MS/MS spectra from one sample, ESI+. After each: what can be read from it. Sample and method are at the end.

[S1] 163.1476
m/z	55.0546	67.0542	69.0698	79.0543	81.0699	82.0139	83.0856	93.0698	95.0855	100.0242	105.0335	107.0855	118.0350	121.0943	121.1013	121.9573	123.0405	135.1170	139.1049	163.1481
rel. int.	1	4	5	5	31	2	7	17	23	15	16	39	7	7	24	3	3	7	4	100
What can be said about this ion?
The ion is C12H19+. (p = 0.99). Observed at 7.7 min.
Peak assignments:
- 67.0542 = C5H7+ loss of C7H12
- 69.0698 = C5H9+ loss of C7H10
- 79.0543 = C6H7+ loss of C6H12
- 81.0699 = C6H9+ loss of C6H10
- 83.0856 = C6H11+ loss of C6H8
- 93.0698 = C7H9+ loss of C5H10
- 95.0855 = C7H11+ loss of C5H8
- 107.0855 = C8H11+ loss of C4H8
- 121.1013 = C9H13+ loss of C3H6
- 135.1170 = C10H15+ loss of C2H4
- 163.1481 = C12H19+ (precursor)

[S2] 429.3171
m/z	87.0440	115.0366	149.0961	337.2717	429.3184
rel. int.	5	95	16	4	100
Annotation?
Ion C22H46NaO6+, likely [M+Na]+ of C22H46O6; structure open. (p = 0.96). Observed at 7.7 min.
Peak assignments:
- 87.0440 = C4H7O2+
- 115.0366 = C3H8NaO3+
- 149.0961 = C10H13O+
- 337.2717 = C19H38NaO3+ loss of C3H8O3
- 429.3184 = C22H46NaO6+ (precursor)

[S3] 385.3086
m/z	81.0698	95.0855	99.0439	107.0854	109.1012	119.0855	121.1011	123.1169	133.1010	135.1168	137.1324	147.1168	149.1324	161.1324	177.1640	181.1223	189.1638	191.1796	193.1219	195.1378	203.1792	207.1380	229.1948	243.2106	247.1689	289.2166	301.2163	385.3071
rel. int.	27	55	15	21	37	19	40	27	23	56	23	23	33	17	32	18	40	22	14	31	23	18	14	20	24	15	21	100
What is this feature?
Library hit: Obeticholic acid; C26H44O4; [M+H-2H2O]+; CCC1C(O)C2C3CCC(C(C)CCC(=O)O)C3(C)CCC2C2(C)CCC(O)CC12. Observed at 7.8 min.
Peak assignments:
- 81.0698 = C6H9+
- 95.0855 = C7H11+
- 107.0854 = C8H11+
- 109.1012 = C8H13+
- 119.0855 = C9H11+
- 121.1011 = C9H13+
- 123.1169 = C9H15+
- 133.1010 = C10H13+
- 135.1168 = C10H15+
- 137.1324 = C10H17+
- 147.1168 = C11H15+
- 149.1324 = C11H17+
- 161.1324 = C12H17+
- 177.1640 = C13H21+
- 181.1223 = C11H17O2+
- 189.1638 = C14H21+ loss of C12H20O2
- 191.1796 = C14H23+ loss of C12H18O2
- 193.1219 = C12H17O2+ loss of C14H24
- 195.1378 = C12H19O2+ loss of C14H22
- 203.1792 = C15H23+ loss of C11H18O2
- 207.1380 = C13H19O2+ loss of C13H22
- 229.1948 = C17H25+ loss of C9H16O2
- 243.2106 = C18H27+ loss of C8H14O2
- 247.1689 = C16H23O2+ loss of C10H18
- 289.2166 = C19H29O2+ loss of C7H12
- 385.3071 = C26H41O2+ (precursor)

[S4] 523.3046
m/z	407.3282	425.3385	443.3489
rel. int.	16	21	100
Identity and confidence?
The ion is C27H48NaO6S+. (p = 0.93). Observed at 7.8 min.
Peak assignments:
- 425.3385 = C27H46NaO2+ loss of H2O4S
- 443.3489 = C27H48NaO3+ loss of SO3

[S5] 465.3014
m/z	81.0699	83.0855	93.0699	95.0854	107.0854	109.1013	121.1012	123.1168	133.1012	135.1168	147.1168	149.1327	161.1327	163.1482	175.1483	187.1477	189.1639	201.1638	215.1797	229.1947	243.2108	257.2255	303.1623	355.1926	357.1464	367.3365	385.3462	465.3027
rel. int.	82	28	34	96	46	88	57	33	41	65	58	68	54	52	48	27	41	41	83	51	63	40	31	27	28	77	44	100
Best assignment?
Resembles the [M+H-2H2O]+ spectrum of 5beta-Cholestane-3alpha,7alpha,26-triol (CC(CO)CCCC(C)C1CCC2C3C(O)CC4CC(O)CCC4(C)C3CCC12C, m/z 385.3465); the precursor differs by +O3S. Ion formula C27H45O4S+. Reads as sulfate added. The scaffold is a hypothesis. Observed at 7.9 min.
Peak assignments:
- 95.0854 = C7H11+
- 107.0854 = C8H11+
- 109.1013 = C8H13+
- 121.1012 = C9H13+
- 123.1168 = C9H15+
- 133.1012 = C10H13+
- 135.1168 = C10H15+
- 147.1168 = C11H15+
- 149.1327 = C11H17+
- 161.1327 = C12H17+
- 163.1482 = C12H19+
- 175.1483 = C13H19+
- 187.1477 = C14H19+
- 189.1639 = C14H21+
- 201.1638 = C15H21+
- 215.1797 = C16H23+
- 229.1947 = C17H25+
- 243.2108 = C18H27+
- 257.2255 = C19H29+
- 303.1623 = C15H27O4S+ loss of C12H18
- 355.1926 = C19H31O4S+ loss of C8H14
- 385.3462 = C27H45O+ loss of SO3
- 465.3027 = C27H45O4S+ (precursor)

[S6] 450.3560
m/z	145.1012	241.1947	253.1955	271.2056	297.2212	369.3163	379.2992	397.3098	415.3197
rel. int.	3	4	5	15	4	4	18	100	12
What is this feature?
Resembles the [M+NH4]+ spectrum of trihydroxycholestanoic acid (CC(CCCC(C)C1CCC2C3C(O)CC4CC(O)CCC4(C)C3CC(O)C12C)C(=O)O, m/z 468.3684); the precursor differs by -H2O. Ion formula C27H48NO4+. The link is tentative. Observed at 7.9 min.
Peak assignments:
- 145.1012 = C11H13+
- 241.1947 = C18H25+
- 379.2992 = C27H39O+ loss of H9NO3
- 397.3098 = C27H41O2+ loss of 2 H2O + NH3
- 415.3197 = C27H43O3+ loss of H2O + NH3

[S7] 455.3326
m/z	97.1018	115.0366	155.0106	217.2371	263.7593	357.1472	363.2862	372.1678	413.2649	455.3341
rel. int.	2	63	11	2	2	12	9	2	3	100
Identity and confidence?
Ion C24H48NaO6+, likely [M+Na]+ of C24H48O6; structure open. (p = 0.96). Observed at 8.0 min.
Peak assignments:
- 115.0366 = C3H8NaO3+
- 363.2862 = C21H40NaO3+ loss of C3H8O3
- 455.3341 = C24H48NaO6+ (precursor)

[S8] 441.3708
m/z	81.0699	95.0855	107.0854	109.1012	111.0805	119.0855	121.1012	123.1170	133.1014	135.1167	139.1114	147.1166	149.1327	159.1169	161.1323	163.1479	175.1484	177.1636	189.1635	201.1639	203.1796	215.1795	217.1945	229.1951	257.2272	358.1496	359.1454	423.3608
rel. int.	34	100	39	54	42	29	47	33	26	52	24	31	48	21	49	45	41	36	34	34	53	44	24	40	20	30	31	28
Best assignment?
The ion is C30H49O2+. Likely class: Prenol lipids. (p = 1.00). Observed at 8.0 min.
Peak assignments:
- 81.0699 = C6H9+
- 95.0855 = C7H11+
- 107.0854 = C8H11+
- 109.1012 = C8H13+
- 111.0805 = C7H11O+
- 119.0855 = C9H11+
- 121.1012 = C9H13+
- 123.1170 = C9H15+
- 133.1014 = C10H13+
- 135.1167 = C10H15+
- 139.1114 = C9H15O+
- 147.1166 = C11H15+
- 149.1327 = C11H17+
- 159.1169 = C12H15+
- 161.1323 = C12H17+
- 163.1479 = C12H19+
- 175.1484 = C13H19+
- 177.1636 = C13H21+
- 189.1635 = C14H21+
- 201.1639 = C15H21+
- 203.1796 = C15H23+
- 215.1795 = C16H23+
- 217.1945 = C16H25+
- 229.1951 = C17H25+
- 257.2272 = C19H29+ loss of C11H20O2
- 423.3608 = C30H47O+ loss of H2O

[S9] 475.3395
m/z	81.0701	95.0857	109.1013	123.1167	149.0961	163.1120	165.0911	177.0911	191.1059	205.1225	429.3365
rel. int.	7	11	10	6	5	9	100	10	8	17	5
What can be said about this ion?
The ion is C29H47O5+. (p = 0.99). Observed at 8.0 min.
Peak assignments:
- 81.0701 = C6H9+
- 95.0857 = C7H11+
- 109.1013 = C8H13+
- 123.1167 = C9H15+
- 149.0961 = C10H13O+
- 163.1120 = C11H15O+
- 165.0911 = C10H13O2+
- 177.0911 = C11H13O2+
- 191.1059 = C12H15O2+
- 205.1225 = C13H17O2+
- 429.3365 = C28H45O3+ loss of CH2O2

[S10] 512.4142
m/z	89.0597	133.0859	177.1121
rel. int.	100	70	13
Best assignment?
Ion C26H58NO8+, likely [M+NH4]+ of C26H54O8; structure open. (p = 0.96). Observed at 8.0 min.
Ranked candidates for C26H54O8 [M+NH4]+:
- Dodecylheptaglycol, CCCCCCCCCCCCOCCOCCOCCOCCOCCOCCOCCO 0.30
- CCCCCCCCCCC(C)OCCOCCOCCOCCOCCOCCOCCO (in silico) 0.05
- other 0.65
Peak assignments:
- 89.0597 = C4H9O2+
- 133.0859 = C6H13O3+
- 177.1121 = C8H17O4+

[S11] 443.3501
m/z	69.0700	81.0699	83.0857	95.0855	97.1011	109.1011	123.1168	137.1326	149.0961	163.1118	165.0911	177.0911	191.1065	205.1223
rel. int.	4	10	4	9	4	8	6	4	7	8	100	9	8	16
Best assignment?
The ion is C29H47O3+. (p = 1.00). Observed at 8.0 min.
Peak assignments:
- 69.0700 = C5H9+
- 81.0699 = C6H9+
- 95.0855 = C7H11+
- 109.1011 = C8H13+
- 123.1168 = C9H15+
- 137.1326 = C10H17+
- 149.0961 = C10H13O+
- 163.1118 = C11H15O+
- 165.0911 = C10H13O2+
- 177.0911 = C11H13O2+
- 191.1065 = C12H15O2+
- 205.1223 = C13H17O2+

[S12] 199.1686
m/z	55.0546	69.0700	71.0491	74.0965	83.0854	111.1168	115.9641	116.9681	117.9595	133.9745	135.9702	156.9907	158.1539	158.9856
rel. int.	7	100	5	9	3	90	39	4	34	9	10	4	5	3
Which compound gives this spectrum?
The ion is C12H23O2+. (p = 0.95). Observed at 8.1 min.
Peak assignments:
- 55.0546 = C4H7+ loss of C8H16O2
- 69.0700 = C5H9+ loss of C7H14O2
- 71.0491 = C4H7O+ loss of C8H16O
- 111.1168 = C8H15+ loss of C4H8O2

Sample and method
Sample origin: Hyaena hyaena
Acquired on: Q Exactive
Extract: 50% methanol
Method: LC-MS/MS, Q Exactive, DDA
Material: feces
Title: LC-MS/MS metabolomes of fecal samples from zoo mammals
Keywords: Feces
MassIVE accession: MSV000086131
